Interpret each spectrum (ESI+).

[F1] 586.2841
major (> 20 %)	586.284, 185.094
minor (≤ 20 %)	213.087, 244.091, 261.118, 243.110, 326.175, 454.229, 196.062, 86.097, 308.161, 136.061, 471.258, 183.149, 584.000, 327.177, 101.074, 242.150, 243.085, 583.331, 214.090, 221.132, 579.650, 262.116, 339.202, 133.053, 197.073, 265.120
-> Ion C24H40N7O10+, likely [M+H]+ of C24H39N7O10; structure open. Eluted at 1.4 min.
Peak formulas, by exact mass: 86.097 = C5H12N+; 136.061 = C4H10NO4+; 185.094 = C8H13N2O3+; 213.087 = C9H13N2O4+; 221.132 = C17H17+; 242.150 = C11H20N3O3+; 243.110 = C9H15N4O4+; 261.118 = C7H15N7O4+•; 308.161 = C15H22N3O4+; 454.229 = C20H32N5O7+; 471.258 = C20H35N6O7+; 586.284 = C24H40N7O10+ precursor
Candidates for C24H39N7O10 [M+H]+, with the chance of each: 12% CC(C)CC(NC(=O)C1CCCN1C(=O)C(N)CC(=O)O)C(=O)NC(CCC(N)=O)C(=O)NC(CC(N)=O)C(=O)O (in silico); 88% not listed

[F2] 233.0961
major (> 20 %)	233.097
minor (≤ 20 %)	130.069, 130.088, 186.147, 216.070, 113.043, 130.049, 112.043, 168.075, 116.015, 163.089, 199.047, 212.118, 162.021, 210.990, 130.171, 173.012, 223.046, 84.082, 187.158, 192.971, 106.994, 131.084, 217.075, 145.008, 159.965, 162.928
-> The ion is C9H17N2O3S+. Eluted at 1.6 min.
Peak formulas, by exact mass: 113.043 = C6H9S+; 130.069 = C6H12NS+; 130.088 = C6H12NO2+; 145.008 = C4H5N2O2S+; 216.070 = C9H14NO3S+; 233.097 = C9H17N2O3S+ precursor

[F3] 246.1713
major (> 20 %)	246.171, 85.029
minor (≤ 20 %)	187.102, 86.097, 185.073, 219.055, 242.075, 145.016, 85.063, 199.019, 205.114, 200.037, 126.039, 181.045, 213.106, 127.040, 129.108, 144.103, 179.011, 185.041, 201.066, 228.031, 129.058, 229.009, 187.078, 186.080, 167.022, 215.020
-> The ion is C12H24NO4+. Eluted at 1.7 min.
Peak formulas, by exact mass: 85.029 = C4H5O2+; 86.097 = C5H12N+; 127.040 = C6H7O3+; 144.103 = C7H14NO2+; 246.171 = C12H24NO4+ precursor

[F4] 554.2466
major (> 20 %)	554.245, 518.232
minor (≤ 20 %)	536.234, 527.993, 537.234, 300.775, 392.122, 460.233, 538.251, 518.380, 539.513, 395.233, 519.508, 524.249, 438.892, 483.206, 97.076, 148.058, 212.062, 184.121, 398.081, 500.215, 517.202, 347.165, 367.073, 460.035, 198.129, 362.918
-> Formula only (level 4): ion C27H34FN7O3P+; adduct uncertain. Eluted at 3.6 min.
Peak formulas, by exact mass: 97.076 = C5H9N2+; 212.062 = C12H7FN3+; 367.073 = C16H12N6O3P+; 398.081 = C18H14FN5O3P+; 554.245 = C27H34FN7O3P+ precursor

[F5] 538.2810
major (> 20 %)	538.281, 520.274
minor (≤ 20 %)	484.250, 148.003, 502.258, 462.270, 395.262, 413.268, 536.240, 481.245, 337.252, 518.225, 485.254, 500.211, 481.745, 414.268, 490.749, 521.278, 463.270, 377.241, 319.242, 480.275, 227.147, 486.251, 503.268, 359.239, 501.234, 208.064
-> Level 3: C26H45NO7S | [M+Na]+ | Taurocholic acid or isomer | CC(CCC(=O)NCCS(=O)(=O)O)C1CCC2C3C(O)CC4CC(O)CCC4(C)C3CC(O)C12C Could also be CC(CCC(=O)NCCS(=O)(=O)O)C1C(O)CC2C3C(O)CC4CC(O)CCC4(C)C3CCC21C. Eluted at 4.2 min.
Peak formulas, by exact mass: 208.064 = C7H14NO4S+; 337.252 = C22H34NaO+; 413.268 = C24H38NaO4+; 414.268 = C22H40NO4S+; 462.270 = C26H40NO4S+; 520.274 = C26H43NNaO6S+; 538.281 = C26H45NNaO7S+ precursor

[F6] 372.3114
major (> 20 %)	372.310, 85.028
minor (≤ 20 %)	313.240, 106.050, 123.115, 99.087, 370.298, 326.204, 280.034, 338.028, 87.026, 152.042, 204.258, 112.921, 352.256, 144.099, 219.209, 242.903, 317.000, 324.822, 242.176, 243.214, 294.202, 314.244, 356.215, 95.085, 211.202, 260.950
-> The ion is C21H42NO4+. Class: Fatty Acyls. Eluted at 6.7 min.
Peak formulas, by exact mass: 85.028 = C4H5O2+; 95.085 = C7H11+; 106.050 = C3H8NO3+; 242.176 = C13H24NO3+; 372.310 = C21H42NO4+ precursor

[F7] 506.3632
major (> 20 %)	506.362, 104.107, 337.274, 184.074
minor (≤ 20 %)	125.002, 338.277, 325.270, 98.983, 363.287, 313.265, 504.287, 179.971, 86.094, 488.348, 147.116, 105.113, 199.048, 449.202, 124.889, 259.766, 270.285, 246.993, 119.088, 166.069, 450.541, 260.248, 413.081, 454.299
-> The ion is C26H53NO6P+. Eluted at 7.2 min.
Peak formulas, by exact mass: 104.107 = C5H14NO+; 147.116 = C11H15+; 184.074 = C5H15NO4P+; 337.274 = C21H37O3+; 506.362 = C26H53NO6P+ precursor

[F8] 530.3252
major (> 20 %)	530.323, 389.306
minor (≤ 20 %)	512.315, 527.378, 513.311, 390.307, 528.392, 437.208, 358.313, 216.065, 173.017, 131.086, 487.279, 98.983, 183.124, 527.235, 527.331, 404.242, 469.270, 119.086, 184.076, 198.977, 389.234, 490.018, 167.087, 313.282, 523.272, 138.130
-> The ion is C27H49NO7P+. Class: Glycerophospholipids. Eluted at 7.6 min.
Peak formulas, by exact mass: 119.086 = C9H11+; 131.086 = C10H11+; 184.076 = C12H10NO+; 358.313 = C24H40NO+; 389.306 = C25H41O3+; 512.315 = C27H47NO6P+; 530.323 = C27H49NO7P+ precursor

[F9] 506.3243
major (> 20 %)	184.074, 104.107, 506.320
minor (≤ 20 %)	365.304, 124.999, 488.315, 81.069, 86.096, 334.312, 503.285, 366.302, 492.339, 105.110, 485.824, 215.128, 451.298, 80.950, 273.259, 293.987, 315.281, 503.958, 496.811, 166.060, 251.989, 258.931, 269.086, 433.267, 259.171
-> The ion is C25H49NO7P+. Class: Glycerophospholipids. Eluted at 7.7 min.
Peak formulas, by exact mass: 104.107 = C5H14NO+; 184.074 = C5H15NO4P+; 488.315 = C25H47NO6P+; 506.320 = C25H49NO7P+ precursor

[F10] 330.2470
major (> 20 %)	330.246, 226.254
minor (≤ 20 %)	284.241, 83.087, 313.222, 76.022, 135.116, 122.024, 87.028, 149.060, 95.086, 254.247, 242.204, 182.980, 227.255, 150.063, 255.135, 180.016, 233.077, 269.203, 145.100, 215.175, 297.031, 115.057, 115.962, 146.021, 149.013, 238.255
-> The ion is C18H36NO2S+. Eluted at 7.8 min.
Peak formulas, by exact mass: 76.022 = C2H6NS+; 95.086 = C7H11+; 135.116 = C10H15+; 226.254 = C15H32N+; 238.255 = C16H32N+; 284.241 = C17H34NS+; 330.246 = C18H36NO2S+ precursor

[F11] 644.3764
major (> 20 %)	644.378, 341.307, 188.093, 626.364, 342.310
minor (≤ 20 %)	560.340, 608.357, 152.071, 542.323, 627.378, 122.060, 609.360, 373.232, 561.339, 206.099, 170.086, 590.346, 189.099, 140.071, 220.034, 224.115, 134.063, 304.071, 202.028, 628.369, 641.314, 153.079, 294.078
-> Ion C29H59NO12P+, likely [M+H]+ of C29H58NO12P; structure open. Class: Glycerophospholipids. Eluted at 7.8 min.
Peak formulas, by exact mass: 122.060 = C7H8NO+; 140.071 = C7H10NO2+; 152.071 = C8H10NO2+; 188.093 = C8H14NO4+; 202.028 = C7H9NO4P+; 341.307 = C21H41O3+; 590.346 = C29H53NO9P+; 608.357 = C29H55NO10P+; 644.378 = C29H59NO12P+ precursor
Candidates for C29H58NO12P [M+H]+, with the chance of each: 32% CCCCCCCCCCCCCCCCCC(=O)OCC(O)COP(=O)(O)OCCNCC1(O)OCC(O)C(O)C1O; 17% CCCCCCCCCCCCCCCCCC(=O)OC(CO)COP(=O)(O)OCCNCC1(O)OCC(O)C(O)C1O; 51% not listed

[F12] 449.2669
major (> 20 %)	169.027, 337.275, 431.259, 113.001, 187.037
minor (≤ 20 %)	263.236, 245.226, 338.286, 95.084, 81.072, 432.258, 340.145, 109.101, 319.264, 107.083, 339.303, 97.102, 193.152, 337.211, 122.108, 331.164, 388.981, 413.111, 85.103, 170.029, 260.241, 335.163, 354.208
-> Ion C22H42O7P+, likely [M+H]+ of C22H41O7P; structure open. Eluted at 7.8 min.
Peak formulas, by exact mass: 109.101 = C8H13+; 113.001 = CH6O4P+; 169.027 = C4H10O5P+; 187.037 = C4H12O6P+; 319.264 = C21H35O2+; 337.275 = C21H37O3+; 431.259 = C22H40O6P+
Candidates for C22H41O7P [M+H]+, with the chance of each: 50% CCCCCC=CCC=CCCCCCCCC(=O)OCC(O)COP(=O)(O)OC; 5% CCCCCC=CCC=CCCCCCCCC(=O)OC(CO)COP(=O)(O)OC (in silico); 45% not listed

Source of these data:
Mass spectrometer: maXis
Run type: pooled QC
Dataset: CalTech murine model autism study
Tags: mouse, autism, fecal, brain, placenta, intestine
